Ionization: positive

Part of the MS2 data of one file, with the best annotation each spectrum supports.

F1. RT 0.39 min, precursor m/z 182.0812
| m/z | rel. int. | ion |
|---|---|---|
| 91.054 | 46 | C7H7+ (loss of C2H5NO3) |
| 109.076 | 46 |  |
| 119.049 | 198 | C8H7O+ (loss of CH5NO2) |
| 123.044 | 359 | C7H7O2+ (loss of C2H5NO) |
| 136.076 | 999 | C8H10NO+ (loss of CH2O2) |
| 147.044 | 188 | C9H7O2+ (loss of H2O + NH3) |
| 165.055 | 501 | C9H9O3+ (loss of NH3) |
| 182.080 | 34 | precursor |
Interpretation: Neutral formula C9H11NO3 ([M+H]+); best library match Tyrosine, SMILES NC(Cc1ccc(O)cc1)C(=O)O.

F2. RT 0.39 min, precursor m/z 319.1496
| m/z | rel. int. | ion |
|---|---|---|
| 84.081 | 247 | C5H10N+ |
| 126.091 | 90 | C7H12NO+ (loss of C6H11NO6) |
| 130.086 | 43 | C6H12NO2+ (loss of C7H11NO5) |
| 167.118 | 49 |  |
| 168.102 | 61 | C9H14NO2+ (loss of C4H9NO5) |
| 195.113 | 30 |  |
| 209.128 | 27 |  |
| 213.123 | 139 | C10H17N2O3+ (loss of C3H6O4) |
| 214.107 | 39 | C10H16NO4+ (loss of C3H7NO3) |
| 255.134 | 125 | C12H19N2O4+ (loss of CH2O2 + H2O) |
| 259.129 | 35 | C11H19N2O5+ (loss of C2H4O2) |
| 273.144 | 207 | C12H21N2O5+ (loss of CH2O2) |
| 283.129 | 28 | C13H19N2O5+ (loss of 2 H2O) |
| 319.150 | 999 | precursor |
Interpretation: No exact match. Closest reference: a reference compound, CCC(NCCCCC(NC(C)=O)C(=O)O)C(=O)O ([M+H]+ 275.1601), shifted by +43.9898 (+CO2). That gives C13H22N2O7 ([M+H]+). The formula is firmer than the structure.

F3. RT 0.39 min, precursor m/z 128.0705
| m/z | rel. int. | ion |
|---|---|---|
| 55.054 | 96 | C4H7+ (loss of C2H3NO2) |
| 82.065 | 819 | C5H8N+ (loss of CH2O2) |
| 83.049 | 132 | C5H7O+ (loss of CH3NO) |
| 86.060 | 165 | C4H8NO+ (loss of C2H2O) |
| 100.076 | 117 | C5H10NO+ (loss of CO) |
| 110.060 | 376 | C6H8NO+ (loss of H2O) |
| 111.044 | 98 | C6H7O2+ (loss of NH3) |
| 128.071 | 999 | precursor |
Interpretation: Composition C6H10NO2+; not identified further.
